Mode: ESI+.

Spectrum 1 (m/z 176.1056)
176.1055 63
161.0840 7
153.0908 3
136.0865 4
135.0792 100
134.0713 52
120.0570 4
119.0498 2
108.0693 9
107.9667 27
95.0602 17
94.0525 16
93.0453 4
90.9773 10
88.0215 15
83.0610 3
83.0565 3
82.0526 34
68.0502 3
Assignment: Ion formula C9H15NNaO+; adduct and structure open. This ion alone may not settle the call. Confidence 0.94. Observed at 451 s.

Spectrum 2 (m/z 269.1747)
269.1736 55 precursor
251.2006 28
177.1275 28 C12H17O+ loss of C3H8O3
165.1297 44
159.1166 60 C12H15+
149.1324 45 C11H17+
135.1168 31 C10H15+
133.1014 30
121.1026 37
109.1025 30 C8H13+
107.0867 53 C8H11+
99.0804 41 C6H11O+
97.0648 31 C6H9O+
95.0854 60 C7H11+
93.0708 87 C7H9+
83.0864 27 C6H11+
81.0699 100 C6H9+
79.0543 26 C6H7+
71.0863 28 C5H11+
69.0701 38 C5H9+
67.0545 64 C5H7+
57.0703 24 C4H9+
Assignment: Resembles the [M+H-H2O]+ spectrum of Dodecanedioic acid (O=C(O)CCCCCCCCCCC(=O)O, m/z 213.1485); the precursor differs by +C3H4O. Ion formula C15H25O4+. The link is tentative. Observed at 273 s.

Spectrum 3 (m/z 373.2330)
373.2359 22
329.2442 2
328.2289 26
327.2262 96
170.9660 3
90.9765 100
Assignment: Unknown. Observed at 405 s.

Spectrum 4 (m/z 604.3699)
569.3297 19 C30H49O10+ loss of H2O + NH3
401.2245 14
399.2381 30 C21H35O7+
383.2061 19 C20H31O7+
245.1376 17 C12H21O5+
228.1310 15
227.1275 100 C12H19O4+
213.1121 37 C11H17O4+
189.1122 45 C9H17O4+
175.0966 19 C8H15O4+
125.0962 55
123.1168 19 C9H15+
111.0805 17 C7H11O+
109.1012 26 C8H13+
107.0855 20 C8H11+
97.1011 38 C7H13+
95.0854 16 C7H11+
93.0699 14 C7H9+
83.0856 31 C6H11+
81.0699 20 C6H9+
67.0545 14 C5H7+
59.0495 14 C3H7O+
Assignment: C30H54NO11+; most likely C30H50O11 as [M+NH4]+. No structure assigned. Class: Glycerolipids. Confidence 0.99. Observed at 295 s.

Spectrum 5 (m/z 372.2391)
355.2127 14 C19H31O6+ loss of NH3
189.1147 17
168.1103 13
167.1067 100 C10H15O2+
149.0960 14
137.0965 11 C9H13O+
125.0962 24
123.0805 13
121.1013 14
111.0804 14 C7H11O+
109.1013 19 C8H13+
109.0647 12 C7H9O+
107.0856 58 C8H11+
99.0805 13 C6H11O+
99.0440 17 C5H7O2+
97.1013 12 C7H13+
97.0649 11 C6H9O+
95.0854 21 C7H11+
95.0490 12 C6H7O+
93.0699 18 C7H9+
81.0700 20 C6H9+
67.0544 11 C5H7+
Assignment: Ion formula C19H34NO6+; adduct and structure open. Confidence 0.99. Observed at 255 s.

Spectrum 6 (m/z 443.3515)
443.3533 100 precursor
425.3401 18 C29H45O2+ loss of H2O
257.1901 20 C18H25O+
239.1793 28 C18H23+
135.1171 17 C10H15+
127.0753 36 C7H11O2+
123.1169 20 C9H15+
121.1010 21
111.1168 21 C8H15+
109.1012 43 C8H13+
107.0854 22 C8H11+
97.1011 36 C7H13+
97.0647 19 C6H9O+
95.0854 57 C7H11+
93.0698 22 C7H9+
85.1011 23 C6H13+
83.0856 35 C6H11+
81.0699 55 C6H9+
71.0857 33 C5H11+
69.0701 39 C5H9+
67.0544 19 C5H7+
57.0703 34 C4H9+
Assignment: Ion formula C29H47O3+; adduct and structure open. Confidence 1.00. Observed at 336 s.

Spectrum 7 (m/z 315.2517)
281.2104 100 C17H29O3+ loss of CH6O
279.2308 42 C18H31O2+ loss of 2 H2O
263.2041 29
151.1136 20
141.0914 27 C8H13O2+
135.1170 23 C10H15+
133.1012 19
125.0961 32
123.1169 26 C9H15+
123.0820 24
121.1012 32
109.1012 47 C8H13+
107.0855 26 C8H11+
99.0806 22 C6H11O+
97.1011 36 C7H13+
95.0854 80 C7H11+
93.0698 23 C7H9+
83.0856 38 C6H11+
81.0699 74 C6H9+
71.0856 22 C5H11+
69.0701 33 C5H9+
67.0545 44 C5H7+
Assignment: Ion formula C18H35O4+; adduct and structure open. Confidence 1.00. Observed at 291 s.

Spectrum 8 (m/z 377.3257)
377.3245 9 precursor
195.1228 39 C8H19O5+
133.0860 40
125.0962 9
123.0817 7
121.1015 9
109.1012 11 C8H13+
109.0660 8 C7H9O+
107.0854 10 C8H11+
107.0713 7 C4H11O3+
99.0803 11 C6H11O+
97.1020 7 C7H13+
95.0853 15 C7H11+
93.0707 7 C7H9+
89.0597 100
85.1012 41 C6H13+
85.0648 8 C5H9O+
83.0855 7 C6H11+
81.0699 13 C6H9+
71.0857 63 C5H11+
69.0702 10 C5H9+
57.0703 56 C4H9+
Assignment: C21H45O5+; most likely C21H44O5 as [M+H]+. No structure assigned. Class: Organooxygen compounds. Confidence 0.94. Observed at 327 s.
Chance of each structure for C21H44O5 [M+H]+: 0.32 2-[2-[2-(2-tridecoxyethoxy)ethoxy]ethoxy]ethanol, CCCCCCCCCCCCCOCCOCCOCCOCCO; 0.68 not listed

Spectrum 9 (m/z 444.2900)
409.2568 27 C23H37O6+ loss of H2O + NH3
293.2099 62 C18H29O3+
227.1275 41 C12H19O4+
201.1484 52 C11H21O3+
163.1116 26 C11H15O+
155.1086 19
151.1117 56 C10H15O+
143.1066 30 C8H15O2+
135.1168 24 C10H15+
127.1118 22 C8H15O+
125.0960 100
121.1011 22
111.0803 19 C7H11O+
109.1011 34 C8H13+
109.0648 19 C7H9O+
107.0854 65 C8H11+
99.0803 36 C6H11O+
95.0854 37 C7H11+
95.0499 21 C6H7O+
93.0697 28 C7H9+
81.0699 33 C6H9+
71.0857 29 C5H11+
Assignment: C23H42NO7+; most likely C23H38O7 as [M+NH4]+. No structure assigned. Confidence 0.96. Observed at 311 s.

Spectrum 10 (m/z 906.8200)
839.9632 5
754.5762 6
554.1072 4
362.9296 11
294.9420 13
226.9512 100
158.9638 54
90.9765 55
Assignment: Unknown. Observed at 448 s.

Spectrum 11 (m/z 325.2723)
307.2675 74
289.2564 32
251.0700 27
223.0751 26
135.1168 29 C10H15+
133.1012 23
125.0962 22
123.1167 26 C9H15+
121.1011 41
109.1011 76 C8H13+
107.0854 35 C8H11+
99.0804 26 C6H11O+
97.1010 33 C7H13+
95.0854 100 C7H11+
93.0698 40 C7H9+
83.0855 41 C6H11+
81.0699 86 C6H9+
71.0857 33 C5H11+
69.0701 37 C5H9+
67.0545 49 C5H7+
57.0703 32 C4H9+
55.0546 21 C4H7+
Assignment: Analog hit: FA 18:1 | [M+H]+ | delta +42.0106 | +C2H2O. Likely C20H36O3, observed as [M+H]+. The formula is firmer than the structure. Observed at 307 s.

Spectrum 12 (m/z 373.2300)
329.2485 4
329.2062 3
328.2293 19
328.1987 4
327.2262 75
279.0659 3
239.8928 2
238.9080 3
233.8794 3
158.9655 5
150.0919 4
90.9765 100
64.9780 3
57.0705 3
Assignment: Unassigned. Observed at 363 s.

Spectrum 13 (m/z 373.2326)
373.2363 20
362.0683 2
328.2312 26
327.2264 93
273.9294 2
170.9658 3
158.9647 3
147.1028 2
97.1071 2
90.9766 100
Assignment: Unassigned. Observed at 384 s.

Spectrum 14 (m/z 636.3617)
555.3275 11
431.2288 25 C21H35O9+
413.2162 16 C21H33O8+
385.2283 12
245.1380 22 C12H21O5+
228.1306 14
227.1275 100 C12H19O4+
213.1119 24 C11H17O4+
189.1121 52 C9H17O4+
175.0987 14
173.1174 12 C9H17O3+
171.1021 17 C9H15O3+
153.0912 13
125.0962 62
111.0804 16 C7H11O+
109.1011 18 C8H13+
107.0856 21 C8H11+
97.1012 36 C7H13+
95.0854 25 C7H11+
83.0856 22 C6H11+
81.0698 14 C6H9+
67.0545 13 C5H7+
Assignment: C30H54NO13+; most likely C30H50O13 as [M+NH4]+. No structure assigned. Confidence 0.94. Observed at 266 s.

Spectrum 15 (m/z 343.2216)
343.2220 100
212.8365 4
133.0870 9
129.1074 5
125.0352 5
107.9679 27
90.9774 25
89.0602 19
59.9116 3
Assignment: Unassigned. Observed at 371 s.

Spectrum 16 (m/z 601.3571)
415.2327 21 C21H35O8+
413.2533 23 C22H37O7+
397.2212 22 C21H33O7+
245.1374 17 C12H21O5+
227.1274 100 C12H19O4+
189.1123 52 C9H17O4+
153.0912 19
133.1012 19
125.0962 78
123.1168 20 C9H15+
123.0804 22
111.0804 17 C7H11O+
109.1012 20 C8H13+
107.0855 33 C8H11+
99.0440 18 C5H7O2+
97.1011 50 C7H13+
95.0854 24 C7H11+
93.0698 20 C7H9+
89.0596 23 C4H9O2+
83.0855 26 C6H11+
81.0700 30 C6H9+
67.0545 19 C5H7+
Assignment: Ion formula C31H53O11+; adduct and structure open. This ion alone may not settle the call. Confidence 0.95. Observed at 301 s.

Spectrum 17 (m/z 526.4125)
447.3466 18 C28H47O4+ loss of C2H9NO2
300.2603 23
299.2569 100 C18H35O3+
211.1327 60 C12H19O3+
193.1223 53 C12H17O2+
175.1116 37 C12H15O+
147.1168 23 C11H15+
133.1012 43
121.1011 19
113.0596 26 C6H9O2+
109.1011 22 C8H13+
107.0855 18 C8H11+
101.0596 34 C5H9O2+
99.0439 87 C5H7O2+
97.1011 22 C7H13+
95.0854 34 C7H11+
93.0698 18 C7H9+
85.0648 32 C5H9O+
83.0855 29 C6H11+
81.0699 36 C6H9+
69.0701 22 C5H9+
57.0703 18 C4H9+
Assignment: C30H56NO6+; most likely C30H52O6 as [M+NH4]+. No structure assigned. Confidence 0.90. Observed at 337 s.

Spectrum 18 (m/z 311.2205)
295.2254 12
294.2136 25
293.2102 100 C18H29O3+ loss of H2O
277.2151 10
275.2001 15 C18H27O2+ loss of 2 H2O
137.0961 13 C9H13O+
133.1012 9
125.0961 17
123.0804 9
121.1011 10
119.0856 9 C9H11+
109.1012 14 C8H13+
107.0855 17 C8H11+
99.0803 14 C6H11O+
97.1012 12 C7H13+
95.0854 19 C7H11+
93.0698 11 C7H9+
83.0856 10 C6H11+
81.0699 19 C6H9+
71.0857 17 C5H11+
69.0701 9 C5H9+
67.0545 13 C5H7+
Assignment: Level 3: related to the [M+H-H2O]+ ion of 8-hydroxy-8-(3-octyloxiran-2-yl)octanoic acid, CCCCCCCCC1OC1C(O)CCCCCCC(=O)O, with +O -H2 (+13.9793 Da). Ion formula C18H31O4+. The formula is firmer than the structure. Observed at 297 s.

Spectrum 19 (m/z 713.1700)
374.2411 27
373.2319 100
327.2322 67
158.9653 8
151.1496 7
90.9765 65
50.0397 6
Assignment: No confident match or formula. Observed at 412 s.

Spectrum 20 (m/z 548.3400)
513.3060 27 C27H45O9+ loss of H2O + NH3
383.2065 26
357.2274 25 C19H33O6+
343.2115 49 C18H31O6+
228.1307 19
227.1274 100 C12H19O4+
213.1122 49 C11H17O4+
189.1122 61 C9H17O4+
175.0988 27
125.0962 90
113.0959 18 C7H13O+
111.0805 31 C7H11O+
109.1012 24 C8H13+
107.0854 33 C8H11+
99.0803 18 C6H11O+
97.1011 53 C7H13+
95.0854 31 C7H11+
93.0697 25 C7H9+
83.0856 43 C6H11+
81.0700 26 C6H9+
67.0545 20 C5H7+
55.0547 19 C4H7+
Assignment: Ion formula C27H50NO10+; adduct and structure open. Class: Glycerolipids. Confidence 1.00. Observed at 306 s.

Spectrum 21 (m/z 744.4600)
415.2336 15
245.1378 15 C12H21O5+
227.1275 77 C12H19O4+
213.1120 15 C11H17O4+
189.1123 40 C9H17O4+
184.0733 100 C5H15NO4P+
153.0930 19
149.0962 14
135.0806 14
133.1013 14
125.0962 64
123.0805 20
111.0804 14 C7H11O+
109.1012 21 C8H13+
107.0854 23 C8H11+
99.0440 14 C5H7O2+
97.1011 40 C7H13+
95.0854 27 C7H11+
93.0698 20 C7H9+
83.0855 22 C6H11+
81.0699 20 C6H9+
67.0544 16 C5H7+
Assignment: Lipid: PC 34:9 (C42H66NO8P, [M+H]+). Only the total of carbons and double bonds is known. Observed at 306 s.

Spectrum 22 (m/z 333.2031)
333.2027 100 precursor
183.1408 4
173.1175 11 C9H17O3+
155.1088 6
147.1185 4
133.1026 4
125.0975 8
123.0806 5
121.1013 8
119.0867 4 C9H11+
111.0805 5 C7H11O+
109.1012 9 C8H13+
107.0853 6 C8H11+
105.0707 4 C8H9+
99.0806 5 C6H11O+
99.0450 4 C5H7O2+
95.0855 9 C7H11+
93.0698 12 C7H9+
85.0648 5 C5H9O+
83.0862 4 C6H11+
81.0700 9 C6H9+
71.0499 5 C4H7O+
Assignment: Ion formula C18H30NaO4+; adduct and structure open. This ion alone may not settle the call. Confidence 0.96. Observed at 268 s.

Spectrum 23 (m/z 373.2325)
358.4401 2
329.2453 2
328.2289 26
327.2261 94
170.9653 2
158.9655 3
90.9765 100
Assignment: Unknown. Observed at 448 s.

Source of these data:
Organism or sample type: Homo sapiens
Acquired on: Q Exactive
Preparation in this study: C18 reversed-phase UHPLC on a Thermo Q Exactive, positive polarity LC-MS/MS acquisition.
Method: C18 RP-UHPLC, positive mode, Q Exactive
Material: feces
Title: ONR HumanStudy
Tags: Sleep
